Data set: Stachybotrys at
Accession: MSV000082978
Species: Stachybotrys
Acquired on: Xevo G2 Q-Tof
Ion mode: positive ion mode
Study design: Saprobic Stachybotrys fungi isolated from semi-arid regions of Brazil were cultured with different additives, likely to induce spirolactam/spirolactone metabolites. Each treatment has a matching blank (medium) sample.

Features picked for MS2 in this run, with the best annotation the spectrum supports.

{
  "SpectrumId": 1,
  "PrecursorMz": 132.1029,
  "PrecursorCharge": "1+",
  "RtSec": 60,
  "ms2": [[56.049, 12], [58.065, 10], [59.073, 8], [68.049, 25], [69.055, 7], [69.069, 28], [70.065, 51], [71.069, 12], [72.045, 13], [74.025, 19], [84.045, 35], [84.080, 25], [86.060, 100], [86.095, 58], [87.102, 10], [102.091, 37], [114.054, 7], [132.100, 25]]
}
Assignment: C6H14NO2+; most likely C6H13NO2 as [M+H]+. No structure assigned. (p = 1.00).
Candidates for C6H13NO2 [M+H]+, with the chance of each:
Leucine, CC(C)CC(N)C(=O)O: 27%
Isoleucine, CCC(C)C(N)C(=O)O: 13%
something else: 60%
Assigned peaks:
56.049 = C3H6N+ loss of C3H8O2
58.065 = C3H8N+ loss of C3H6O2
68.049 = C4H6N+ loss of C2H8O2
69.069 = C5H9+ loss of CH5NO2
70.065 = C4H8N+ loss of C2H6O2
72.045 = C3H6NO+ loss of C3H8O
74.025 = C2H4NO2+ loss of C4H10
84.045 = C4H6NO+ loss of C2H8O
84.080 = C5H10N+ loss of CH4O2
86.060 = C4H8NO+ loss of C2H6O
86.095 = C5H12N+ loss of CH2O2
102.091 = C5H12NO+ loss of CH2O
132.100 = C6H14NO2+ (precursor)

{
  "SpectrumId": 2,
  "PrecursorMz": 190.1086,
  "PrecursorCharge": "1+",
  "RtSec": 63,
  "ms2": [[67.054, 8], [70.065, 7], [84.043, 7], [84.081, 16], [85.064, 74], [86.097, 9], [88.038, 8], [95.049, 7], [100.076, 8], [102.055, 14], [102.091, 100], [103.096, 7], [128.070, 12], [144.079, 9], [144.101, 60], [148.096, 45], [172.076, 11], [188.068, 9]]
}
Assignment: Ion formula C8H16NO4+; adduct and structure open. (p = 1.00).
Assigned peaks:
67.054 = C5H7+
70.065 = C4H8N+
84.081 = C5H10N+
85.064 = C5H9O+
86.097 = C5H12N+
88.038 = C3H6NO2+
95.049 = C6H7O+ loss of C2H9NO3
100.076 = C5H10NO+ loss of C3H6O3
102.055 = C4H8NO2+ loss of C4H8O2
102.091 = C5H12NO+ loss of C3H4O3
128.070 = C6H10NO2+ loss of C2H6O2
144.101 = C7H14NO2+ loss of CH2O2
148.096 = C6H14NO3+ loss of C2H2O

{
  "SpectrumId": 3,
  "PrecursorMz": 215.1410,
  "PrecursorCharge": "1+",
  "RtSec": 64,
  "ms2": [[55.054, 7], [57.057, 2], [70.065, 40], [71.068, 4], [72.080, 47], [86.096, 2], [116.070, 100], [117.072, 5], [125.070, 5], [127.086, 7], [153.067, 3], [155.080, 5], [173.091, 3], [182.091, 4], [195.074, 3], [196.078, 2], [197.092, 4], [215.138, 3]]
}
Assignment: Tentative: Valylproline (C10H18N2O3, [M+H]+), CC(C)C(N)C(=O)N1CCCC1C(=O)O, or a close isomer.
Assigned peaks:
55.054 = C4H7+
70.065 = C4H8N+
72.080 = C4H10N+
86.096 = C5H12N+
116.070 = C5H10NO2+ loss of C5H9NO
125.070 = C6H9N2O+ loss of C4H10O2
127.086 = C6H11N2O+ loss of C4H8O2
215.138 = C10H19N2O3+ (precursor)

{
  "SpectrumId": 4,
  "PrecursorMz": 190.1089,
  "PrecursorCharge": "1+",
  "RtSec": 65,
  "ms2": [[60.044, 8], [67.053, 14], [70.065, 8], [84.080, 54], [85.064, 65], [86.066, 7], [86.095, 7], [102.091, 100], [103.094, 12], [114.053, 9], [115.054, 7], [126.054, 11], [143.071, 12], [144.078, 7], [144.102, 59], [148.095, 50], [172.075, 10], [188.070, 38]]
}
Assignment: Ion formula C8H16NO4+; adduct and structure open. (p = 1.00).
Assigned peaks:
60.044 = C2H6NO+
67.053 = C5H7+
70.065 = C4H8N+
84.080 = C5H10N+
85.064 = C5H9O+
86.095 = C5H12N+
102.091 = C5H12NO+ loss of C3H4O3
126.054 = C6H8NO2+ loss of C2H8O2
143.071 = C7H11O3+ loss of CH5NO
144.102 = C7H14NO2+ loss of CH2O2
148.095 = C6H14NO3+ loss of C2H2O

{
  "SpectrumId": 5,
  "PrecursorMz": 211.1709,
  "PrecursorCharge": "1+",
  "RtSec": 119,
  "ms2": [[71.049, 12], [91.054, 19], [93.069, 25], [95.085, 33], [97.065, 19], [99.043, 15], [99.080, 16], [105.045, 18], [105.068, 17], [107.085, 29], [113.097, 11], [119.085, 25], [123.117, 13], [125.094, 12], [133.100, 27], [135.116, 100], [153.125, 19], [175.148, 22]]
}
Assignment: C13H23O2+; most likely C13H22O2 as [M+H]+. No structure assigned. (p = 0.94).
Assigned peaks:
71.049 = C4H7O+
91.054 = C7H7+
93.069 = C7H9+
95.085 = C7H11+
97.065 = C6H9O+
99.043 = C5H7O2+
99.080 = C6H11O+
107.085 = C8H11+
113.097 = C7H13O+ loss of C6H10O
123.117 = C9H15+ loss of C4H8O2
133.100 = C10H13+ loss of C3H10O2
135.116 = C10H15+ loss of C3H8O2
175.148 = C13H19+ loss of 2 H2O

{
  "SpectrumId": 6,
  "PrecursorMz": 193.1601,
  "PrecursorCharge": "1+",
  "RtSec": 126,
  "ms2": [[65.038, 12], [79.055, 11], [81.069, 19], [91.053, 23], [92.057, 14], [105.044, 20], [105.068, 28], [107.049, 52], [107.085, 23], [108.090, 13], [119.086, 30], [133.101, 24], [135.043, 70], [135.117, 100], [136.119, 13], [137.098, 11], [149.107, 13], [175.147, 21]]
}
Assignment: Ion formula C13H21O+; adduct and structure open. (p = 1.00).
Candidates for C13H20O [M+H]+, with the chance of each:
Ionone, CC(=O)C=CC1C(C)=CCCC1(C)C: 20%
beta-ionone, CC(=O)C=CC1=C(C)CCCC1(C)C: 13%
gamma-ionone, C=C1CCCC(C)(C)C1C=CC(C)=O: 10%
something else: 57%
Assigned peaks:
65.038 = C5H5+
79.055 = C6H7+
81.069 = C6H9+
91.053 = C7H7+
107.049 = C7H7O+ loss of C6H14
107.085 = C8H11+ loss of C5H10O
133.101 = C10H13+ loss of C3H8O
135.117 = C10H15+ loss of C3H6O
175.147 = C13H19+ loss of H2O

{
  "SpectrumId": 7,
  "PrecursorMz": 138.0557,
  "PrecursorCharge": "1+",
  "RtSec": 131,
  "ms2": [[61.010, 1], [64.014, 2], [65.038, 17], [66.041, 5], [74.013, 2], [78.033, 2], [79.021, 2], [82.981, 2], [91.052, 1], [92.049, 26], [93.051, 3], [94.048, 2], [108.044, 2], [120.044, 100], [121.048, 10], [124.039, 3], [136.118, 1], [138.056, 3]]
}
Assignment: Neutral formula C7H7NO2 ([M+H]+); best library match 2-Aminobenzoic acid, SMILES Nc1ccccc1C(=O)O.
Assigned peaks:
65.038 = C5H5+ loss of C2H3NO2
92.049 = C6H6N+ loss of CH2O2
120.044 = C7H6NO+ loss of H2O
138.056 = C7H8NO2+ (precursor)

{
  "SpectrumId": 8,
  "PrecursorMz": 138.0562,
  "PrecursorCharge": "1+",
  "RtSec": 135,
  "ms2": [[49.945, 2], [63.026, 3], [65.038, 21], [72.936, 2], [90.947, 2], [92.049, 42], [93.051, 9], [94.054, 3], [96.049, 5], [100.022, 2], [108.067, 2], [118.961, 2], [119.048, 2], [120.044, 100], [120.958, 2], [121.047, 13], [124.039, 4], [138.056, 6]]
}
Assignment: Ion formula probably C7H8NO2+. Another ion of the same compound would help confirm this. (p = 0.87).
Assigned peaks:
65.038 = C5H5+ loss of C2H3NO2
92.049 = C6H6N+ loss of CH2O2
120.044 = C7H6NO+ loss of H2O
138.056 = C7H8NO2+ (precursor)

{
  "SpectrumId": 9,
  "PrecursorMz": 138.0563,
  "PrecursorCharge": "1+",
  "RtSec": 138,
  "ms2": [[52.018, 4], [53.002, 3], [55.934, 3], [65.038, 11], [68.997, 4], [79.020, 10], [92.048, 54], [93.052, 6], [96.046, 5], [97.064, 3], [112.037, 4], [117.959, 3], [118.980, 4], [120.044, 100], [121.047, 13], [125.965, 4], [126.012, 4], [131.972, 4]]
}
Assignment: Ion formula C7H8NO2+; adduct and structure open. Another ion of the same compound would help confirm this. (p = 0.93).
Assigned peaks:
52.018 = C3H2N+ loss of C4H6O2
65.038 = C5H5+ loss of C2H3NO2
120.044 = C7H6NO+ loss of H2O

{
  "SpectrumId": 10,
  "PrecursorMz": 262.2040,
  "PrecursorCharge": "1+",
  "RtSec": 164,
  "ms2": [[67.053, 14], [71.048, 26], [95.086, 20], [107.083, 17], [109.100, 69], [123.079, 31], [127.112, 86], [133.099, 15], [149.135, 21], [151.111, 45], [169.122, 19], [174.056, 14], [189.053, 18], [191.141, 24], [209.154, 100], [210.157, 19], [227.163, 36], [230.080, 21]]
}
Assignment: C13H28NO4+; most likely C13H24O4 as [M+NH4]+. No structure assigned. (p = 0.92).
Candidates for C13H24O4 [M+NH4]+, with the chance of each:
CC(=O)CCC(O)C1(C)CCC(C(C)(C)O)O1: 10%
something else: 90%
Assigned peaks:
67.053 = C5H7+
71.048 = C4H7O+
95.086 = C7H11+
109.100 = C8H13+
123.079 = C8H11O+
127.112 = C8H15O+
151.111 = C10H15O+
169.122 = C10H17O2+ loss of C3H11NO2
209.154 = C13H21O2+ loss of 2 H2O + NH3
227.163 = C13H23O3+ loss of H2O + NH3

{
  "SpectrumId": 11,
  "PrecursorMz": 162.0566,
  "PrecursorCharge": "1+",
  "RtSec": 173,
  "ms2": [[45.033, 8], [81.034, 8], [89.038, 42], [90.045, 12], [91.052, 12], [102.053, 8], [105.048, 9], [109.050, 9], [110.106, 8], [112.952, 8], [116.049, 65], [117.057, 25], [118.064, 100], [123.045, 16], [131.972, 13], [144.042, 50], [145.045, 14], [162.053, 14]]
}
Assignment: C9H8NO2+; most likely C9H7NO2 as [M+H]+. No structure assigned. (p = 0.96).
Candidates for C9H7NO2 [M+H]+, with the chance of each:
Indole-3-carboxylic acid, O=C(O)c1c[nH]c2ccccc12: 13%
1H-cyclopenta[b]pyridine-4-carboxylic acid, O=C(O)c1cc[nH]c2cccc1-2: 4%
1H-cyclopenta[b]pyridine-3-carboxylic acid, O=C(O)c1c[nH]c2cccc-2c1: 4%
something else: 79%
Assigned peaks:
81.034 = C5H5O+ loss of C4H3NO
89.038 = C7H5+ loss of C2H3NO2
116.049 = C8H6N+ loss of CH2O2
117.057 = C8H7N+•
118.064 = C8H8N+ loss of CO2
162.053 = C9H8NO2+ (precursor)

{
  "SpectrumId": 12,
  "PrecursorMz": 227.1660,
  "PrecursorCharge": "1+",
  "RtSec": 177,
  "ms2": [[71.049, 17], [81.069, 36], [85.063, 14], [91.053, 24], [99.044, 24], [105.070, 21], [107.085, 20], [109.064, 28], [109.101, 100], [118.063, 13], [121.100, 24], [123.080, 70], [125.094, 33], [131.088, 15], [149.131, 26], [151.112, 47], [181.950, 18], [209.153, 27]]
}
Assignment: Ion formula C13H23O3+; adduct and structure open. (p = 1.00).
Assigned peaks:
71.049 = C4H7O+
81.069 = C6H9+
99.044 = C5H7O2+
105.070 = C8H9+
107.085 = C8H11+
109.064 = C7H9O+
109.101 = C8H13+
121.100 = C9H13+
123.080 = C8H11O+
149.131 = C11H17+ loss of C2H6O3
151.112 = C10H15O+ loss of C3H8O2
209.153 = C13H21O2+ loss of H2O

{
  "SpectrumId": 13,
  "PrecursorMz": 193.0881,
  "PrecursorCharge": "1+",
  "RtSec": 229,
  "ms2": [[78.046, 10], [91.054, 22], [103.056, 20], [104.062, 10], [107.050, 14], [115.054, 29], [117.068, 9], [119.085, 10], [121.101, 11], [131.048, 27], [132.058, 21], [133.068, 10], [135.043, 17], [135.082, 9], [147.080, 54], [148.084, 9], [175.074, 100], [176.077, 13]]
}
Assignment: C11H13O3+; most likely C11H12O3 as [M+H]+. No structure assigned. (p = 0.94).
Assigned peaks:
78.046 = C6H6+•
91.054 = C7H7+
115.054 = C9H7+ loss of C2H6O3
119.085 = C9H11+ loss of C2H2O3
121.101 = C9H13+ loss of C2O3
131.048 = C9H7O+ loss of C2H6O2
135.043 = C8H7O2+ loss of C3H6O
147.080 = C10H11O+ loss of CH2O2
175.074 = C11H11O2+ loss of H2O

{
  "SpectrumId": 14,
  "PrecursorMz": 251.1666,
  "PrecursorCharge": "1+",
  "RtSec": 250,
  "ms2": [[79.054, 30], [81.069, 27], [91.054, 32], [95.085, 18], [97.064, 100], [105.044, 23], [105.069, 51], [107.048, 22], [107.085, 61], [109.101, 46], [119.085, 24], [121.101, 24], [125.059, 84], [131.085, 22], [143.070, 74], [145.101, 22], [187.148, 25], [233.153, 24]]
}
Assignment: Ion formula C15H23O3+; adduct and structure open. (p = 1.00).
Assigned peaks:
79.054 = C6H7+
81.069 = C6H9+
91.054 = C7H7+
95.085 = C7H11+
97.064 = C6H9O+
105.069 = C8H9+
107.048 = C7H7O+
107.085 = C8H11+
109.101 = C8H13+
119.085 = C9H11+
121.101 = C9H13+
125.059 = C7H9O2+
131.085 = C10H11+
143.070 = C7H11O3+
145.101 = C11H13+
187.148 = C14H19+ loss of CH2O2 + H2O
233.153 = C15H21O2+ loss of H2O

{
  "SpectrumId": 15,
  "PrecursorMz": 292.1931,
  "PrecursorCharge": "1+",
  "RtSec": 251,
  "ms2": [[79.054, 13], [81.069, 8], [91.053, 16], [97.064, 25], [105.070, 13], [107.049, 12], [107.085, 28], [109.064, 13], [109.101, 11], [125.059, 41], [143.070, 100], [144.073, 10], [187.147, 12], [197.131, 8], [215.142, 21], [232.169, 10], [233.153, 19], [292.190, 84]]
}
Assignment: Ion formula C17H26NO3+; adduct and structure open. (p = 0.99).
Assigned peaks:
79.054 = C6H7+
81.069 = C6H9+
91.053 = C7H7+
97.064 = C6H9O+
105.070 = C8H9+
107.049 = C7H7O+
107.085 = C8H11+
109.064 = C7H9O+
109.101 = C8H13+
125.059 = C7H9O2+
143.070 = C7H11O3+
187.147 = C14H19+
197.131 = C15H17+ loss of C2H9NO3
215.142 = C15H19O+ loss of C2H7NO2
232.169 = C15H22NO+ loss of C2H4O2
233.153 = C15H21O2+ loss of C2H5NO
292.190 = C17H26NO3+ (precursor)

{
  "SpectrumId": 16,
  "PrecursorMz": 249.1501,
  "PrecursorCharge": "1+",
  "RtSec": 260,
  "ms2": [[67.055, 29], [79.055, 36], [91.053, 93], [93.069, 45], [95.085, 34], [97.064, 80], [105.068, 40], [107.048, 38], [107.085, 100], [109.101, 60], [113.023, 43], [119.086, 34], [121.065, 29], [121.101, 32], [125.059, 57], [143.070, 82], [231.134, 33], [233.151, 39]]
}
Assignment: Ion formula C15H21O3+; adduct and structure open. (p = 0.98).
Assigned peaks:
67.055 = C5H7+
79.055 = C6H7+
91.053 = C7H7+
93.069 = C7H9+
95.085 = C7H11+
97.064 = C6H9O+
107.085 = C8H11+
109.101 = C8H13+
113.023 = C5H5O3+
119.086 = C9H11+
121.065 = C8H9O+
121.101 = C9H13+
125.059 = C7H9O2+
143.070 = C7H11O3+

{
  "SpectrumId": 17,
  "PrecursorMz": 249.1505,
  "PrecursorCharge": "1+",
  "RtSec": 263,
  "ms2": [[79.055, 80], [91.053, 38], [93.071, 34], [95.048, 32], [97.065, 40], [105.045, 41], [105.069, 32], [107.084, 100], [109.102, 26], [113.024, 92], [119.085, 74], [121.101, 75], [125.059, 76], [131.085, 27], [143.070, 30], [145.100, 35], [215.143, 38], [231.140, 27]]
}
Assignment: Ion formula C15H21O3+; adduct and structure open. (p = 1.00).
Assigned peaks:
79.055 = C6H7+
91.053 = C7H7+
93.071 = C7H9+
95.048 = C6H7O+
97.065 = C6H9O+
105.069 = C8H9+
107.084 = C8H11+
119.085 = C9H11+
121.101 = C9H13+
125.059 = C7H9O2+
131.085 = C10H11+
143.070 = C7H11O3+
145.100 = C11H13+

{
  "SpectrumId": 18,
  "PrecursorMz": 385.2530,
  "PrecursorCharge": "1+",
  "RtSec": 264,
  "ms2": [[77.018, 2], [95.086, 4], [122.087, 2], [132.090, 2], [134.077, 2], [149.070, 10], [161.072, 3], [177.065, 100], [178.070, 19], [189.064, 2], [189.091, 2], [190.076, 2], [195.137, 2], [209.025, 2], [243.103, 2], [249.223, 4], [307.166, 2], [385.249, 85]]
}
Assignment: C23H33N2O3+; most likely C23H32N2O3 as [M+H]+. No structure assigned. (p = 0.93).
Candidates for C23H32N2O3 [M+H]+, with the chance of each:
CC1CCC2C(C)(C)C(O)CCC2(C)C12Cc1c(O)cc3c(c1O2)C(N)=NC3: 12%
CC1CCC2C(C)(C)C(O)CCC2(C)C12Cc1c(O)cc3c(c1O2)CNC3=N: 5%
something else: 83%
Assigned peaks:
95.086 = C7H11+
149.070 = C8H9N2O+
177.065 = C9H9N2O2+
385.249 = C23H33N2O3+ (precursor)

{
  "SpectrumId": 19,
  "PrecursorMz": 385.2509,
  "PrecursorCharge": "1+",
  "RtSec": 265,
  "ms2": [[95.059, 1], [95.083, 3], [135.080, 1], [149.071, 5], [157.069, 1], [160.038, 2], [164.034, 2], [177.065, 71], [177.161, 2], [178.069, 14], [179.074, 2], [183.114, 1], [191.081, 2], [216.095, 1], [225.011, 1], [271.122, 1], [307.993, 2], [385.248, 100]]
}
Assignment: C23H33N2O3+; most likely C23H32N2O3 as [M+H]+. No structure assigned. (p = 0.94).
Candidates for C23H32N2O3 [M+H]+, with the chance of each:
CC1CCC2C(C)(C)C(O)CCC2(C)C12Cc1c(O)cc3c(c1O2)C(N)=NC3: 12%
CC1CCC2C(C)(C)C(O)CCC2(C)C12Cc1c(O)cc3c(c1O2)CNC3=N: 5%
something else: 83%
Assigned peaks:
149.071 = C8H9N2O+
177.065 = C9H9N2O2+
385.248 = C23H33N2O3+ (precursor)

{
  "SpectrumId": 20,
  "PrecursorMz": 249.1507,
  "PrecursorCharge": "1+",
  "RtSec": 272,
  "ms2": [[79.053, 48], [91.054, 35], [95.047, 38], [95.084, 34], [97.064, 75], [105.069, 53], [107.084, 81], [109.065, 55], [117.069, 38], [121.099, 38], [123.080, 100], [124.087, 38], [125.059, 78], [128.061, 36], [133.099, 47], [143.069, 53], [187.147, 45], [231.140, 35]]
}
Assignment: Ion formula C15H21O3+; adduct and structure open. (p = 1.00).
Assigned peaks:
91.054 = C7H7+
95.084 = C7H11+
97.064 = C6H9O+
105.069 = C8H9+
107.084 = C8H11+
109.065 = C7H9O+
117.069 = C9H9+
123.080 = C8H11O+
125.059 = C7H9O2+
128.061 = C10H8+•
187.147 = C14H19+ loss of CH2O3

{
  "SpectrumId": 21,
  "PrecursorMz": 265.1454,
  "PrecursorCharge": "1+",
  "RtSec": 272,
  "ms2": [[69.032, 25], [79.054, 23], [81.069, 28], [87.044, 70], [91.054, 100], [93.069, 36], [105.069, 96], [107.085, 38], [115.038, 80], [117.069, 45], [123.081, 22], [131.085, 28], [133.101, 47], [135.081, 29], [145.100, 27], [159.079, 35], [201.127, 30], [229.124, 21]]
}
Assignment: Ion formula C15H21O4+; adduct and structure open. (p = 1.00).
Assigned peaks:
79.054 = C6H7+
81.069 = C6H9+
87.044 = C4H7O2+
91.054 = C7H7+
93.069 = C7H9+
105.069 = C8H9+
107.085 = C8H11+
117.069 = C9H9+
123.081 = C8H11O+
131.085 = C10H11+
133.101 = C10H13+
135.081 = C9H11O+
159.079 = C11H11O+
201.127 = C14H17O+ loss of CH2O2 + H2O

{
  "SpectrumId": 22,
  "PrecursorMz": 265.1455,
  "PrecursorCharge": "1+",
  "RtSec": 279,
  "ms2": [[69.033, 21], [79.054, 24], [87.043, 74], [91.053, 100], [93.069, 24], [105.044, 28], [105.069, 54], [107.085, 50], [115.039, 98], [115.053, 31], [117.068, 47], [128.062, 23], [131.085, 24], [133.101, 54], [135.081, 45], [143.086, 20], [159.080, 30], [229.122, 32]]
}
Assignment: Ion formula C15H21O4+; adduct and structure open. (p = 1.00).
Assigned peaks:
69.033 = C4H5O+
79.054 = C6H7+
87.043 = C4H7O2+
91.053 = C7H7+
93.069 = C7H9+
105.069 = C8H9+
107.085 = C8H11+
115.039 = C5H7O3+
128.062 = C10H8+•
131.085 = C10H11+
133.101 = C10H13+
143.086 = C11H11+
159.080 = C11H11O+
229.122 = C15H17O2+ loss of 2 H2O

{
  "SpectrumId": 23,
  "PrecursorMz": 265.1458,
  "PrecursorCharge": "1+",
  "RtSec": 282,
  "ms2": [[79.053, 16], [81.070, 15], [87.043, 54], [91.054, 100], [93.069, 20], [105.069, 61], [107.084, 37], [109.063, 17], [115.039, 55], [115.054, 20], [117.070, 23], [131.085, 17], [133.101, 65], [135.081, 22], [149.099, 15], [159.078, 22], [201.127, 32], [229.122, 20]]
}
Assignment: Ion formula C15H21O4+; adduct and structure open. (p = 1.00).
Assigned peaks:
81.070 = C6H9+
87.043 = C4H7O2+
91.054 = C7H7+
93.069 = C7H9+
105.069 = C8H9+
107.084 = C8H11+
115.039 = C5H7O3+
115.054 = C9H7+
117.070 = C9H9+
131.085 = C10H11+
133.101 = C10H13+
135.081 = C9H11O+
201.127 = C14H17O+ loss of CH2O2 + H2O
229.122 = C15H17O2+ loss of 2 H2O

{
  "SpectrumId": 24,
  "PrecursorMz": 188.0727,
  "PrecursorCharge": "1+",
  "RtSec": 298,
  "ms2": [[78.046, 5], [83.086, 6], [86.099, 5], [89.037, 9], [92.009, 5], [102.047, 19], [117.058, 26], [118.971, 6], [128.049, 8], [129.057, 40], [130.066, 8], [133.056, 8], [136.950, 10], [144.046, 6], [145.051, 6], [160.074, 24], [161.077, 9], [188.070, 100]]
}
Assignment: Ion formula C11H10NO2+; adduct and structure open. (p = 0.99).
Assigned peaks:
78.046 = C6H6+•
102.047 = C8H6+•
117.058 = C8H7N+•
128.049 = C9H6N+ loss of C2H4O2
129.057 = C9H7N+•
130.066 = C9H8N+ loss of C2H2O2
160.074 = C10H10NO+ loss of CO
188.070 = C11H10NO2+ (precursor)

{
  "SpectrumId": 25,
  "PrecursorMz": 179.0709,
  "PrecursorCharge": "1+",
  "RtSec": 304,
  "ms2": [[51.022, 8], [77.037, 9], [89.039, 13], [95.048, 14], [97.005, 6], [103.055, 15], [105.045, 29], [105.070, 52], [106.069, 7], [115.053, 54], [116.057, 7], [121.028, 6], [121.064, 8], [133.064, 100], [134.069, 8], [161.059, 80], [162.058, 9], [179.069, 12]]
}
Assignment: C10H11O3+; most likely C10H10O3 as [M+H]+. No structure assigned. (p = 0.71).
Assigned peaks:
51.022 = C4H3+
89.039 = C7H5+ loss of C3H6O3
95.048 = C6H7O+ loss of C4H4O2
103.055 = C8H7+ loss of C2H4O3
105.070 = C8H9+ loss of C2H2O3
115.053 = C9H7+ loss of CH2O2 + H2O
121.028 = C7H5O2+ loss of C3H6O
121.064 = C8H9O+ loss of C2H2O2
133.064 = C9H9O+ loss of CH2O2
161.059 = C10H9O2+ loss of H2O
179.069 = C10H11O3+ (precursor)

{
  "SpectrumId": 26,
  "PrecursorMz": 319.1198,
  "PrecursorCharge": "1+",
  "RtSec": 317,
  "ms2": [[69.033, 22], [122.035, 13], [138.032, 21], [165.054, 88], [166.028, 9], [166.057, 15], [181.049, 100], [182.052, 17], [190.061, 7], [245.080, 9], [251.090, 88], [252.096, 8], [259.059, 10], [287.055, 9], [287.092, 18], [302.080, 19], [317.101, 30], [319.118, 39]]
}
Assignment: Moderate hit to Dechlorogriseofulvin, COC1=CC(=O)CC(C)C12Oc1cc(OC)cc(OC)c1C2=O; C17H18O6 as [M+H]+. The formula is firmer than the structure.
Assigned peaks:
122.035 = C7H6O2+•
138.032 = C7H6O3+•
165.054 = C9H9O3+
181.049 = C9H9O4+
245.080 = C14H13O4+ loss of C3H6O2
251.090 = C13H15O5+ loss of C4H4O
287.092 = C16H15O5+ loss of CH4O
319.118 = C17H19O6+ (precursor)

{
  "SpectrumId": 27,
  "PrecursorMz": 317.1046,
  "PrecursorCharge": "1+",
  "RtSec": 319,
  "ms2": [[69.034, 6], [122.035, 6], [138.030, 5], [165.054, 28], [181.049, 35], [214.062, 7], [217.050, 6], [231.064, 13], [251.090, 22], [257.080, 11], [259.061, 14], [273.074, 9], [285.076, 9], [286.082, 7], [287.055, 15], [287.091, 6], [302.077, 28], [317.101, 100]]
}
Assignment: C17H17O6+; most likely C17H16O6 as [M+H]+. No structure assigned. (p = 0.83).
Candidates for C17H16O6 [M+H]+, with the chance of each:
Dechlorodehydrogriseofulvin, COC1=CC(=O)C=C(C)C12Oc1cc(OC)cc(OC)c1C2=O: 12%
something else: 88%
Assigned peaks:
69.034 = C4H5O+
122.035 = C7H6O2+•
165.054 = C9H9O3+
181.049 = C9H9O4+
214.062 = C13H10O3+•
217.050 = C12H9O4+
231.064 = C13H11O4+ loss of C4H6O2
251.090 = C13H15O5+ loss of C4H2O
257.080 = C15H13O4+ loss of C2H4O2
259.061 = C14H11O5+ loss of C3H6O
273.074 = C15H13O5+ loss of C2H4O
285.076 = C16H13O5+ loss of CH4O
286.082 = C16H14O5+•
287.055 = C15H11O6+ loss of C2H6
287.091 = C16H15O5+ loss of CH2O
302.077 = C16H14O6+•
317.101 = C17H17O6+ (precursor)

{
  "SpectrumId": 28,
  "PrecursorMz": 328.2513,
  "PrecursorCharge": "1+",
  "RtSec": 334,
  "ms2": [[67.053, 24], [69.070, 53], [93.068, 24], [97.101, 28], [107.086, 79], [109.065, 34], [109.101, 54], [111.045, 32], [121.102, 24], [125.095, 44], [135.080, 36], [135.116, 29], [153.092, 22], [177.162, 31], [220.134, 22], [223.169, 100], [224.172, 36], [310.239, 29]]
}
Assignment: Ion formula C18H34NO4+; adduct and structure open. (p = 0.99).
Assigned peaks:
67.053 = C5H7+
69.070 = C5H9+
97.101 = C7H13+
107.086 = C8H11+
109.065 = C7H9O+
109.101 = C8H13+
111.045 = C6H7O2+
121.102 = C9H13+
125.095 = C8H13O+
135.080 = C9H11O+
135.116 = C10H15+
153.092 = C9H13O2+
177.162 = C13H21+
223.169 = C14H23O2+

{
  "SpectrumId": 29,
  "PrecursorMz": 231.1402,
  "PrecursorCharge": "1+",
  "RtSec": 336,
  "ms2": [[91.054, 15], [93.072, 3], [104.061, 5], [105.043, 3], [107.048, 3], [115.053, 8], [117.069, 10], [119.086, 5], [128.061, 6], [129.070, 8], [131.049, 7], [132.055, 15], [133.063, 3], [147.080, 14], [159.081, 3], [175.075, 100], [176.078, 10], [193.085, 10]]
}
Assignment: Ion formula C15H19O2+; adduct and structure open. (p = 1.00).
Assigned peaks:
91.054 = C7H7+
115.053 = C9H7+
117.069 = C9H9+
119.086 = C9H11+
129.070 = C10H9+
131.049 = C9H7O+
147.080 = C10H11O+ loss of C5H8O
175.075 = C11H11O2+ loss of C4H8
